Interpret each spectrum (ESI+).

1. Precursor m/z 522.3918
86.0965:10[C5H12N+] 104.1071:100[C5H14NO+] 116.1072:4[C6H14NO+] 125.0001:7[C2H6O4P+] 184.0737:13[C5H15NO4P+] 522.3929:20[C27H57NO6P+ (precursor)]
What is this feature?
Lipid LPC O-19:1 (C27H56NO6P, [M+H]+); chains and positions are not fixed. Confidence 0.95.

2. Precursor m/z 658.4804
86.0966:20[C5H12N+] 89.0598:14 104.1071:86[C5H14NO+] 125.0002:8[C2H6O4P+] 133.0863:10 177.1129:3 184.0737:100[C5H15NO4P+] 640.4710:8[C36H67NO6P+ loss of H2O] 658.4811:21[C36H69NO7P+ (precursor)]
Annotation?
Lipid: PC O-28:3 (C36H68NO7P, [M+H]+). Sum composition; the individual chains are not resolved.

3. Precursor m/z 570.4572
85.1014:13[C6H13+] 87.0441:6[C4H7O2+] 89.0598:100[C4H9O2+] 97.1011:3 104.1072:16 117.0912:6[C6H13O2+] 133.0863:59[C6H13O3+] 176.9930:3 177.1122:19[C8H17O4+] 215.1280:5[C11H19O4+] 221.1379:4 257.2468:3 283.1754:3 311.2946:6[C20H39O2+] 327.2015:3 371.2278:20[C16H35O9+] 527.3508:6 553.4334:3
Annotation?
C29H64NO9+; most likely C29H60O9 as [M+NH4]+. No structure assigned. Class: Organooxygen compounds. Confidence 0.93.
Chance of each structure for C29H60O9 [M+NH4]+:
  CCCCCCCCCCCC(C)OCCOCCOCCOCCOCCOCCOCCOCCO, p=0.26
  CCCCCCCCCCCCCOCCOCCOCCOCCOCCOCCOCCOCCO, p=0.14
  CCCCCCCCCCC(CC)OCCOCCOCCOCCOCCOCCOCCOCCO (in silico), p=0.04
  CCCCCCC(CCCCCC)OCCOCCOCCOCCOCCOCCOCCOCCO (in silico), p=0.03
  something else, p=0.53

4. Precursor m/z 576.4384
81.0701:6[C6H9+] 83.0857:4[C6H11+] 84.0809:5[C5H10N+] 95.0856:7[C7H11+] 97.1014:4[C7H13+] 98.9843:6[H4O4P+] 109.1013:3 142.0267:4 155.0106:11[C3H8O5P+] 404.4252:100[C28H54N+] 422.4356:63[C28H56NO+] 502.4020:7[C28H57NO4P+ loss of C3H6O2] 558.4281:32[C31H61NO5P+ loss of H2O] 576.4388:45[C31H63NO6P+ (precursor)]
What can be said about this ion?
Lipid LPE O-26:2 (C31H62NO6P, [M+H]+); chains and positions are not fixed. Confidence 0.90.

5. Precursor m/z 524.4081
86.0966:9[C5H12N+] 104.1071:100[C5H14NO+] 125.0001:6[C2H6O4P+] 184.0737:11[C5H15NO4P+] 524.4086:21[C27H59NO6P+ (precursor)]
What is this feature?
Ion formula C27H59NO6P+; adduct and structure open. Class: Glycerophospholipids. Confidence 1.00.

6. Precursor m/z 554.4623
85.1013:62[C6H13+] 87.0443:17[C4H7O2+] 89.0598:100 97.1013:8[C7H13+] 99.1169:10[C7H15+] 111.1169:5[C8H15+] 113.1327:9[C8H17+] 117.0912:18[C6H13O2+] 131.1073:10[C7H15O2+] 133.0862:49 177.1120:16 183.2108:8[C13H27+] 221.1383:13 239.1488:5[C10H23O6+] 257.2484:12[C16H33O2+] 279.1798:8[C13H27O6+] 315.2895:12 537.4353:6
Which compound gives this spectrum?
Ion formula C29H64NO8+; adduct and structure open. Class: Organooxygen compounds. Confidence 0.99.

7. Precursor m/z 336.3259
81.0701:86[C6H9+] 83.0857:51[C6H11+] 93.0700:19[C7H9+] 95.0856:100[C7H11+] 97.1013:50[C7H13+] 107.0857:20[C8H11+] 109.1014:69[C8H13+] 119.0858:18[C9H11+] 121.1014:31[C9H13+] 123.1171:34[C9H15+] 133.1014:20[C10H13+] 135.1172:27[C10H15+] 147.1171:20[C11H15+] 149.1327:17[C11H17+] 161.1328:18[C12H17+] 301.2886:50[C22H37+ loss of H2O + NH3] 319.2998:95[C22H39O+ loss of NH3] 336.3254:46[C22H42NO+ (precursor)]
What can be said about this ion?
Ion formula C22H42NO+; adduct and structure open. Confidence 0.99.

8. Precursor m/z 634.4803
86.0965:18[C5H12N+] 104.1071:83[C5H14NO+] 125.0001:7[C2H6O4P+] 184.0736:100[C5H15NO4P+] 591.3561:2 616.4703:9[C34H67NO6P+ loss of H2O] 634.4813:19[C34H69NO7P+ (precursor)]
What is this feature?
C34H69NO7P+; most likely C34H68NO7P as [M+H]+. No structure assigned. Class: Glycerophospholipids. Confidence 1.00.

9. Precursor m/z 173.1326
79.0545:2 81.0699:2 91.0541:9[C7H7+ loss of C6H10] 93.0698:3[C7H9+ loss of C6H8] 100.1122:4 105.0698:6[C8H9+ loss of C5H8] 117.0701:9[C9H9+ loss of C4H8] 119.0858:3[C9H11+ loss of C4H6] 128.1436:3 131.0859:55[C10H11+ loss of C3H6] 145.1011:12[C11H13+ loss of C2H4] 150.8829:2 171.1164:2 173.1327:100[C13H17+ (precursor)]
Best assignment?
Ion formula C13H17+; adduct and structure open. Confidence 0.99.

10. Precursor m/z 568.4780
83.0857:11[C6H11+] 85.1013:100[C6H13+] 87.0441:15[C4H7O2+] 87.0805:13[C5H11O+] 89.0598:95 97.1012:39[C7H13+] 99.1168:17[C7H15+] 104.1071:23 111.1170:22[C8H15+] 113.1324:11[C8H17+] 117.0914:30[C6H13O2+] 133.0861:31 175.1331:16[C9H19O3+] 177.1126:11 213.2216:21[C14H29O+] 257.2467:18 301.2740:68[C18H37O3+] 525.3268:10
Annotation?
Ion formula C30H66NO8+; adduct and structure open. Class: Organooxygen compounds. Confidence 0.99.

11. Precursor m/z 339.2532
81.0701:14[C6H9+] 93.0701:7[C7H9+] 95.0856:15[C7H11+] 99.0806:17[C6H11O+] 107.0858:7[C8H11+] 109.0650:13[C7H9O+] 119.0858:9[C9H11+] 163.1117:9[C11H15O+] 165.1277:74[C11H17O+] 177.1276:15[C12H17O+] 181.1590:20[C12H21O+] 191.1434:7[C13H19O+] 261.2213:28[C18H29O+ loss of C2H6O3] 271.2067:7[C19H27O+ loss of CH8O3] 279.2321:11[C18H31O2+ loss of C2H4O2] 289.2164:100[C19H29O2+ loss of CH6O2] 307.2268:25[C19H31O3+ loss of CH4O] 321.2426:94[C20H33O3+ loss of H2O]
Best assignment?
C20H35O4+; most likely C20H34O4 as [M+H]+. No structure assigned. Confidence 0.99.

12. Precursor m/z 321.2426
81.0700:6[C6H9+] 93.0701:4[C7H9+] 95.0491:3 95.0855:7[C7H11+] 99.0804:6[C6H11O+] 109.0651:14[C7H9O+] 109.1016:3 119.0857:5[C9H11+] 137.0965:5[C9H13O+] 161.1327:3 165.1277:100[C11H17O+] 177.1282:4[C12H17O+] 191.1434:6[C13H19O+] 261.2217:4[C18H29O+ loss of C2H4O2] 265.1792:4[C16H25O3+ loss of C4H8] 271.2075:3 289.2163:31[C19H29O2+ loss of CH4O] 321.2426:65[C20H33O3+ (precursor)]
Identity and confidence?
Ion formula C20H33O3+; adduct and structure open. Confidence 0.92. Possibly an in-source product of scan 11.

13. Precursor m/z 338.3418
81.0701:27[C6H9+] 83.0857:41[C6H11+] 95.0855:30[C7H11+] 97.0649:13[C6H9O+] 97.1013:38[C7H13+] 100.0758:12[C5H10NO+] 109.1015:25[C8H13+] 111.0806:14[C7H11O+] 111.1170:26[C8H15+] 114.0915:18[C6H12NO+] 121.1015:18[C9H13+] 123.1171:13[C9H15+] 128.1072:10[C7H14NO+] 135.1170:20[C10H15+] 149.1326:14[C11H17+] 303.3047:36[C22H39+ loss of H2O + NH3] 321.3156:36[C22H41O+ loss of NH3] 338.3422:100[C22H44NO+ (precursor)]
Annotation?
C22H44NO+; most likely C22H43NO as [M+H]+. No structure assigned. Class: Fatty Acyls. Confidence 0.96.

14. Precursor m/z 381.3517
81.0702:35[C6H9+] 83.0857:20[C6H11+] 95.0856:51[C7H11+] 105.0699:20[C8H9+] 107.0856:21[C8H11+] 109.1013:44[C8H13+] 119.0857:21[C9H11+] 121.1013:24[C9H13+] 123.1170:23[C9H15+] 135.1172:38[C10H15+] 147.1172:56[C11H15+] 149.1327:33[C11H17+] 159.1169:23[C12H15+] 161.1328:55[C12H17+] 175.1485:23[C13H19+] 189.1640:18[C14H21+] 203.1794:20[C15H23+] 381.3520:100[C28H45+ (precursor)]
Annotation?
Ion formula C28H45+; adduct and structure open. Class: Steroids and steroid derivatives. Confidence 0.99.

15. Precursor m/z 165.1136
83.0605:100[C4H7N2+ loss of C4H6N2] 107.0605:54[C6H7N2+ loss of C2H6N2] 124.0872:83[C6H10N3+ loss of C2H3N] 148.0871:61[C8H10N3+ loss of NH3] 165.1138:80[C8H13N4+ (precursor)]
Which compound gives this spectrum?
Ion formula C8H13N4+; adduct and structure open. Confidence 1.00.

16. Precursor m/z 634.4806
81.0700:6[C6H9+] 86.0964:18[C5H12N+] 88.0393:9[C3H6NO2+] 95.0855:6[C7H11+] 98.9842:6[H4O4P+] 104.1071:73[C5H14NO+] 119.0857:6[C9H11+] 121.1013:6[C9H13+] 125.0003:6[C2H6O4P+] 129.0550:10[C6H9O3+] 133.1013:6[C10H13+] 184.0737:100[C5H15NO4P+] 318.2249:5 357.3513:10 449.3984:28[C29H53O3+] 462.3919:7 616.4691:9 634.4822:20[C34H69NO7P+ (precursor)]
Best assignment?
C34H69NO7P+; most likely C34H68NO7P as [M+H]+. No structure assigned. Class: Glycerophospholipids. Confidence 0.92.

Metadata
Mass spectrometer: Q Exactive
Preparation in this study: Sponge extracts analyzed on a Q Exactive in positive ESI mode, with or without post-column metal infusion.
Sample: material: sponge extract; method: positive mode, no metal infusion
Title: 06102022 QE pos-mode
